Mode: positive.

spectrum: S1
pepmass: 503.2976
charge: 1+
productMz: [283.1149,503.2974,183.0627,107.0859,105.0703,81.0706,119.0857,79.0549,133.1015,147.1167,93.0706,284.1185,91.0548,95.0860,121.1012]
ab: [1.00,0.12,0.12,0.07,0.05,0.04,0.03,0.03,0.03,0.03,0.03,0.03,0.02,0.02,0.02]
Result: Ion C27H44NaO7+, likely [M+Na]+ of C27H44O7; structure open. Estimated probability 0.99. CE 27.5.
Fragment ions: 81.0706 C6H9+; 105.0703 C8H9+; 107.0859 C8H11+; 183.0627 C7H12NaO4+; 283.1149 C12H20NaO6+; 503.2974 precursor

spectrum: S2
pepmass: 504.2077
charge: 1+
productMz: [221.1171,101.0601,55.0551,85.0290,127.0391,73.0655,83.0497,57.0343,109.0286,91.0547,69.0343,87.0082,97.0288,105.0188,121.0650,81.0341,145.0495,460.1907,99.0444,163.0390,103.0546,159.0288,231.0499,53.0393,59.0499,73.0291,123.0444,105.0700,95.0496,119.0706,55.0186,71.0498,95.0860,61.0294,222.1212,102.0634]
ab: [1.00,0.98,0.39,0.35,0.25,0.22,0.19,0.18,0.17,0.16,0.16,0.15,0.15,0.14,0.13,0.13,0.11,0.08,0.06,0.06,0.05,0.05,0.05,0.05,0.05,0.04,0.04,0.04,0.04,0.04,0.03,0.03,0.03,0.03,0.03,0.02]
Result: Ion C22H34NO12+, likely [M+NH4]+ of C22H30O12; structure open. Estimated probability 1.00. CE 27.5.
Fragment ions: 53.0393 C4H5+; 55.0551 C4H7+; 57.0343 C3H5O+; 59.0499 C3H7O+; 69.0343 C4H5O+; 73.0655 C4H9O+; 81.0341 C5H5O+; 83.0497 C5H7O+; 85.0290 C4H5O2+; 87.0082 C3H3O3+; 91.0547 C7H7+; 97.0288 C5H5O2+; 99.0444 C5H7O2+; 101.0601 C5H9O2+; 103.0546 C8H7+; 105.0188 C3H5O4+; 109.0286 C6H5O2+; 121.0650 C8H9O+; 127.0391 C6H7O3+; 145.0495 C6H9O4+; 159.0288 C6H7O5+; 163.0390 C9H7O3+; 221.1171 C13H17O3+; 231.0499 C9H11O7+

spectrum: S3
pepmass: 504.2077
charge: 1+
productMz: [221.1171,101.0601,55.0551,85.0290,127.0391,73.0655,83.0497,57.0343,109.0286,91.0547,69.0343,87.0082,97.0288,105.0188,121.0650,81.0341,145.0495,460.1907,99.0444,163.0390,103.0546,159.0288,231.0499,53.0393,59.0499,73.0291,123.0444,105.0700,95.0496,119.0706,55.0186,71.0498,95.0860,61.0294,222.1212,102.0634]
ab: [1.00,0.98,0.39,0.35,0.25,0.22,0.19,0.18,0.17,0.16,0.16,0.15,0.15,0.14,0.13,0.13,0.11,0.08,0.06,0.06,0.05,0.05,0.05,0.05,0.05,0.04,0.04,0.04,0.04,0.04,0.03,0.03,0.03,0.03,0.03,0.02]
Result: Ion C22H34NO12+, likely [M+NH4]+ of C22H30O12; structure open. Estimated probability 1.00. CE 27.5.
Fragment ions: 53.0393 C4H5+; 55.0551 C4H7+; 57.0343 C3H5O+; 59.0499 C3H7O+; 69.0343 C4H5O+; 73.0655 C4H9O+; 81.0341 C5H5O+; 83.0497 C5H7O+; 85.0290 C4H5O2+; 87.0082 C3H3O3+; 91.0547 C7H7+; 97.0288 C5H5O2+; 99.0444 C5H7O2+; 101.0601 C5H9O2+; 103.0546 C8H7+; 105.0188 C3H5O4+; 109.0286 C6H5O2+; 121.0650 C8H9O+; 127.0391 C6H7O3+; 145.0495 C6H9O4+; 159.0288 C6H7O5+; 163.0390 C9H7O3+; 221.1171 C13H17O3+; 231.0499 C9H11O7+

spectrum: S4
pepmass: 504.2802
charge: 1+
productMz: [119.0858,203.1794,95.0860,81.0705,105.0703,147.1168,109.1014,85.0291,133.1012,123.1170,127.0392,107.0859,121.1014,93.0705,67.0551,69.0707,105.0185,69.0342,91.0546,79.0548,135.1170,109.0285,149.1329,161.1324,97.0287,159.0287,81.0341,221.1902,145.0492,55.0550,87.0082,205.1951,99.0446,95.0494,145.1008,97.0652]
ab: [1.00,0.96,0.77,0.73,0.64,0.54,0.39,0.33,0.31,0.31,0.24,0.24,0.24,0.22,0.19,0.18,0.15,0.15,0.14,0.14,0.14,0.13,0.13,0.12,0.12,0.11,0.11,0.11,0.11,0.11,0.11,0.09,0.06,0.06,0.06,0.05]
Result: Ion C24H42NO10+, likely [M+NH4]+ of C24H38O10; structure open. Class: Prenol lipids. Estimated probability 0.98. CE 27.5.
Fragment ions: 55.0550 C4H7+; 67.0551 C5H7+; 69.0342 C4H5O+; 69.0707 C5H9+; 79.0548 C6H7+; 81.0341 C5H5O+; 81.0705 C6H9+; 85.0291 C4H5O2+; 87.0082 C3H3O3+; 91.0546 C7H7+; 93.0705 C7H9+; 95.0494 C6H7O+; 95.0860 C7H11+; 97.0287 C5H5O2+; 97.0652 C6H9O+; 99.0446 C5H7O2+; 105.0185 C3H5O4+; 105.0703 C8H9+; 107.0859 C8H11+; 109.0285 C6H5O2+; 109.1014 C8H13+; 119.0858 C9H11+; 121.1014 C9H13+; 123.1170 C9H15+; 127.0392 C6H7O3+; 133.1012 C10H13+; 135.1170 C10H15+; 145.0492 C6H9O4+; 145.1008 C11H13+; 147.1168 C11H15+; 149.1329 C11H17+; 159.0287 C6H7O5+; 161.1324 C12H17+; 203.1794 C15H23+; 205.1951 C15H25+; 221.1902 C15H25O+

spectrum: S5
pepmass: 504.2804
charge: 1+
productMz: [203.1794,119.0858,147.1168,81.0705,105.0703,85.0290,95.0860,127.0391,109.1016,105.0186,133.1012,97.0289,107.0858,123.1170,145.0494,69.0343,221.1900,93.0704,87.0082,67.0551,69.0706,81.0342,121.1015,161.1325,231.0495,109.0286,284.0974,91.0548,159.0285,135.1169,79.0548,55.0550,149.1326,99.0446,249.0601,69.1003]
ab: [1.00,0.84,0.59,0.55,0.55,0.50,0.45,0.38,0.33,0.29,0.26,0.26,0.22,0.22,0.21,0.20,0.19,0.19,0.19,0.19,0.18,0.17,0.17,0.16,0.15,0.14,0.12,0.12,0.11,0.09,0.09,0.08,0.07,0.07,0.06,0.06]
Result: Ion C24H42NO10+, likely [M+NH4]+ of C24H38O10; structure open. Class: Prenol lipids. Estimated probability 0.97. CE 27.5.
Fragment ions: 55.0550 C4H7+; 67.0551 C5H7+; 69.0343 C4H5O+; 69.0706 C5H9+; 79.0548 C6H7+; 81.0342 C5H5O+; 81.0705 C6H9+; 85.0290 C4H5O2+; 87.0082 C3H3O3+; 91.0548 C7H7+; 93.0704 C7H9+; 95.0860 C7H11+; 97.0289 C5H5O2+; 99.0446 C5H7O2+; 105.0186 C3H5O4+; 105.0703 C8H9+; 107.0858 C8H11+; 109.0286 C6H5O2+; 109.1016 C8H13+; 119.0858 C9H11+; 121.1015 C9H13+; 123.1170 C9H15+; 127.0391 C6H7O3+; 133.1012 C10H13+; 135.1169 C10H15+; 145.0494 C6H9O4+; 147.1168 C11H15+; 149.1326 C11H17+; 159.0285 C6H7O5+; 161.1325 C12H17+; 203.1794 C15H23+; 221.1900 C15H25O+; 231.0495 C9H11O7+; 249.0601 C9H13O8+; 284.0974 C9H18NO9+

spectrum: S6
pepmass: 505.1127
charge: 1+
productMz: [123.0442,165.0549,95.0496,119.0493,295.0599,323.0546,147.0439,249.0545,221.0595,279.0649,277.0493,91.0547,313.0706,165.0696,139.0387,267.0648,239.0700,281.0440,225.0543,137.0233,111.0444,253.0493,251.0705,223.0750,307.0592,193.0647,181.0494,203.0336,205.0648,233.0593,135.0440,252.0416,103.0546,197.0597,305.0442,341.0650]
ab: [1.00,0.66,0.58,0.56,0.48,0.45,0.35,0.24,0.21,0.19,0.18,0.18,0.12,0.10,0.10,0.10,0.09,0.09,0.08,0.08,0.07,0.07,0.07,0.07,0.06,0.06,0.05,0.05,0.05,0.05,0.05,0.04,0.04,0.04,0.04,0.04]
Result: The ion is C27H21O10+. Estimated probability 0.98. CE 27.5.
Fragment ions: 91.0547 C7H7+; 95.0496 C6H7O+; 111.0444 C6H7O2+; 119.0493 C8H7O+; 123.0442 C7H7O2+; 135.0440 C8H7O2+; 137.0233 C7H5O3+; 139.0387 C7H7O3+; 147.0439 C9H7O2+; 165.0549 C9H9O3+; 165.0696 C13H9+; 181.0494 C9H9O4+; 193.0647 C14H9O+; 203.0336 C11H7O4+; 205.0648 C15H9O+; 221.0595 C15H9O2+; 223.0750 C15H11O2+; 225.0543 C14H9O3+; 233.0593 C16H9O2+; 239.0700 C15H11O3+; 249.0545 C16H9O3+; 251.0705 C16H11O3+; 253.0493 C15H9O4+; 267.0648 C16H11O4+; 277.0493 C17H9O4+; 279.0649 C17H11O4+; 281.0440 C16H9O5+; 295.0599 C17H11O5+; 313.0706 C17H13O6+; 323.0546 C18H11O6+

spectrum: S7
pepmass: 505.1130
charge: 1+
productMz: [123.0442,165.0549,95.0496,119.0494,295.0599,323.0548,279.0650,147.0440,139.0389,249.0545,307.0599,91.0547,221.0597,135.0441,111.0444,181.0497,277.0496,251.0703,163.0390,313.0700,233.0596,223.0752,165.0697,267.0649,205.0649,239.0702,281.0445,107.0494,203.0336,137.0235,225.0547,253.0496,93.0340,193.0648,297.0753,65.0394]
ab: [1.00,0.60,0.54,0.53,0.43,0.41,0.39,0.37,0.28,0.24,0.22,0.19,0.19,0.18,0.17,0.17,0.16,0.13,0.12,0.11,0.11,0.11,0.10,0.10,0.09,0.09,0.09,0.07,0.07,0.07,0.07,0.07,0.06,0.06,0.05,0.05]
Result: The ion is C27H21O10+. Estimated probability 0.98. CE 27.5.
Fragment ions: 65.0394 C5H5+; 91.0547 C7H7+; 93.0340 C6H5O+; 95.0496 C6H7O+; 107.0494 C7H7O+; 111.0444 C6H7O2+; 119.0494 C8H7O+; 123.0442 C7H7O2+; 135.0441 C8H7O2+; 137.0235 C7H5O3+; 139.0389 C7H7O3+; 147.0440 C9H7O2+; 163.0390 C9H7O3+; 165.0549 C9H9O3+; 165.0697 C13H9+; 181.0497 C9H9O4+; 193.0648 C14H9O+; 203.0336 C11H7O4+; 205.0649 C15H9O+; 221.0597 C15H9O2+; 223.0752 C15H11O2+; 225.0547 C14H9O3+; 233.0596 C16H9O2+; 239.0702 C15H11O3+; 249.0545 C16H9O3+; 251.0703 C16H11O3+; 253.0496 C15H9O4+; 267.0649 C16H11O4+; 277.0496 C17H9O4+; 279.0650 C17H11O4+; 281.0445 C16H9O5+; 295.0599 C17H11O5+; 297.0753 C17H13O5+; 307.0599 C18H11O5+; 313.0700 C17H13O6+; 323.0548 C18H11O6+

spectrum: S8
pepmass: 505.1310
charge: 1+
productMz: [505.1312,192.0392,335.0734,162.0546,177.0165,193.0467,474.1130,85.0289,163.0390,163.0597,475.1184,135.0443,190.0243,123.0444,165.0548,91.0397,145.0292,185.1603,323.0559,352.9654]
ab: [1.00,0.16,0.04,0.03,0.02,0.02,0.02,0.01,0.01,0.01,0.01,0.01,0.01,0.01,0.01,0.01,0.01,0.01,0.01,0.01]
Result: Ion C22H26NaO12+, likely [M+Na]+ of C22H26O12; structure open. Estimated probability 0.91. CE 27.5.
Fragment ions: 85.0289 C4H5O2+; 91.0397 C3H7O3+; 123.0444 C7H7O2+; 135.0443 C8H7O2+; 145.0292 C9H5O2+; 163.0390 C9H7O3+; 163.0597 C6H11O5+; 165.0548 C9H9O3+; 177.0165 C7H6NaO4+; 192.0392 C8H9NaO4+•; 193.0467 C8H10NaO4+; 335.0734 C14H16NaO8+; 474.1130 C21H23NaO11+•; 505.1312 precursor

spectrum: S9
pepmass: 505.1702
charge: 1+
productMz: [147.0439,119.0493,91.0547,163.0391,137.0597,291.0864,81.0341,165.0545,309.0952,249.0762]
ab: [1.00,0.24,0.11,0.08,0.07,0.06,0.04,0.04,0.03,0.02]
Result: The ion is C25H29O11+. Estimated probability 1.00. CE 27.5.
Fragment ions: 81.0341 C5H5O+; 91.0547 C7H7+; 119.0493 C8H7O+; 137.0597 C8H9O2+; 147.0439 C9H7O2+; 163.0391 C9H7O3+; 165.0545 C9H9O3+; 291.0864 C15H15O6+

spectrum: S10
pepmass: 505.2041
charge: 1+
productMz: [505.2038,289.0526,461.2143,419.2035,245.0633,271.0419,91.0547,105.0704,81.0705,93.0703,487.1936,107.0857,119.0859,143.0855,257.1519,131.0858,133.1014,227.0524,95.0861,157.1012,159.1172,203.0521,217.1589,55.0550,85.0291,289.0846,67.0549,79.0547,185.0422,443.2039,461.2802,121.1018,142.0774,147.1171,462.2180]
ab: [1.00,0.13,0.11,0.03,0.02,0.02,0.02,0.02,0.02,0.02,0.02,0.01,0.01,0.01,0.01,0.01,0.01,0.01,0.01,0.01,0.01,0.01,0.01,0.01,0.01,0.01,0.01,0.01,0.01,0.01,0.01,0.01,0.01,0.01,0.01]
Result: Ion C24H34NaO10+, likely [M+Na]+ of C24H34O10; structure open. Estimated probability 0.97. CE 27.5.
Fragment ions: 55.0550 C4H7+; 67.0549 C5H7+; 79.0547 C6H7+; 81.0705 C6H9+; 85.0291 C4H5O2+; 91.0547 C7H7+; 93.0703 C7H9+; 95.0861 C7H11+; 105.0704 C8H9+; 107.0857 C8H11+; 119.0859 C9H11+; 131.0858 C10H11+; 133.1014 C10H13+; 143.0855 C11H11+; 157.1012 C12H13+; 159.1172 C12H15+; 185.0422 C6H10NaO5+; 203.0521 C6H12NaO6+; 217.1589 C15H21O+; 227.0524 C8H12NaO6+; 245.0633 C8H14NaO7+; 257.1519 C15H22NaO2+; 271.0419 C9H12NaO8+; 289.0526 C9H14NaO9+; 419.2035 C21H32NaO7+; 443.2039 C23H32NaO7+; 461.2143 C23H34NaO8+; 487.1936 C24H32NaO9+; 505.2038 precursor

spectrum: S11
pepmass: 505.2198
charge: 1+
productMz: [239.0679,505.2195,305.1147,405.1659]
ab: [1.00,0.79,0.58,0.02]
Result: The ion is C28H34NaO7+. Estimated probability 0.99. CE 27.5.
Fragment ions: 239.0679 C13H12NaO3+; 305.1147 C18H18NaO3+; 505.2195 precursor

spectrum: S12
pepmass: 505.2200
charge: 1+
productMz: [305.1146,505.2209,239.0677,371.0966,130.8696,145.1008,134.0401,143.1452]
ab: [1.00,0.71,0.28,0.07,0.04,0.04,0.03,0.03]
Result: The ion is C28H34NaO7+. Estimated probability 0.99. CE 27.5.
Fragment ions: 239.0677 C13H12NaO3+; 305.1146 C18H18NaO3+; 505.2209 precursor
